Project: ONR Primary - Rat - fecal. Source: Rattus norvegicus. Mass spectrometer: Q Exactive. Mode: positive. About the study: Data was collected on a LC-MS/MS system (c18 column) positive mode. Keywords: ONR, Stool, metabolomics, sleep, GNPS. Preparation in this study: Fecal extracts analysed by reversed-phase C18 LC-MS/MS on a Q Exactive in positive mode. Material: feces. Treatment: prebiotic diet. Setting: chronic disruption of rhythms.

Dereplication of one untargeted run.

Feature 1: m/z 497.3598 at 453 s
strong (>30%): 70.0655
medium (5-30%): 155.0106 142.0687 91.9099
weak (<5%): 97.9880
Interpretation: Unassigned.

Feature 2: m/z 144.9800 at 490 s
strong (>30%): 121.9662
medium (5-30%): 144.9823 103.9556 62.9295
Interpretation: Unassigned.

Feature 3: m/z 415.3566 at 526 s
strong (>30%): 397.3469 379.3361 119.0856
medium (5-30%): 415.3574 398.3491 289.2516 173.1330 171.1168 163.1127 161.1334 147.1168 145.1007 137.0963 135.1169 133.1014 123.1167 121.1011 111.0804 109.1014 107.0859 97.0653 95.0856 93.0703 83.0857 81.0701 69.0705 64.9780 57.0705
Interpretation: Likely formula C28H46O2 ([M+H]+, ion C28H47O2+). Class: Steroids and steroid derivatives.
Peak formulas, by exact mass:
- 57.0705 C4H9+
- 69.0705 C5H9+
- 81.0701 C6H9+
- 83.0857 C6H11+
- 93.0703 C7H9+
- 95.0856 C7H11+
- 97.0653 C6H9O+
- 107.0859 C8H11+
- 109.1014 C8H13+
- 111.0804 C7H11O+
- 119.0856 C9H11+
- 121.1011 C9H13+
- 123.1167 C9H15+
- 133.1014 C10H13+
- 135.1169 C10H15+
- 137.0963 C9H13O+
- 145.1007 C11H13+
- 147.1168 C11H15+
- 161.1334 C12H17+
- 163.1127 C11H15O+
- 171.1168 C13H15+
- 173.1330 C13H17+
- 379.3361 C28H43+
- 397.3469 C28H45O+
- 415.3574 precursor

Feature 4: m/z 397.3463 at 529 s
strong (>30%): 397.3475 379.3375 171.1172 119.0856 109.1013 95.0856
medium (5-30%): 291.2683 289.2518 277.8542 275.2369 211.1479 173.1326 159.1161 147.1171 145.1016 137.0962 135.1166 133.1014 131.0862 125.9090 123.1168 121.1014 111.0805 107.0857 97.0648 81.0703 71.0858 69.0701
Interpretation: Ion formula C28H45O+; adduct and structure open.
Peak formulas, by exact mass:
- 69.0701 C5H9+
- 71.0858 C5H11+
- 81.0703 C6H9+
- 95.0856 C7H11+
- 97.0648 C6H9O+
- 107.0857 C8H11+
- 109.1013 C8H13+
- 111.0805 C7H11O+
- 119.0856 C9H11+
- 121.1014 C9H13+
- 123.1168 C9H15+
- 131.0862 C10H11+
- 133.1014 C10H13+
- 135.1166 C10H15+
- 137.0962 C9H13O+
- 145.1016 C11H13+
- 147.1171 C11H15+
- 159.1161 C12H15+
- 171.1172 C13H15+
- 173.1326 C13H17+
- 211.1479 C16H19+
- 275.2369 C19H31O+
- 289.2518 C20H33O+
- 291.2683 C20H35O+
- 379.3375 C28H43+
- 397.3475 precursor

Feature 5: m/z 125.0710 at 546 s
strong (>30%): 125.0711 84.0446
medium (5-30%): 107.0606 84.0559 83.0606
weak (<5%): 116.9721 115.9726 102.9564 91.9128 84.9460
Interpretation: Ion formula C6H9N2O+; adduct and structure open.
Peak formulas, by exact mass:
- 83.0606 C4H7N2+
- 84.0446 C4H6NO+
- 107.0606 C6H7N2+
- 125.0711 precursor
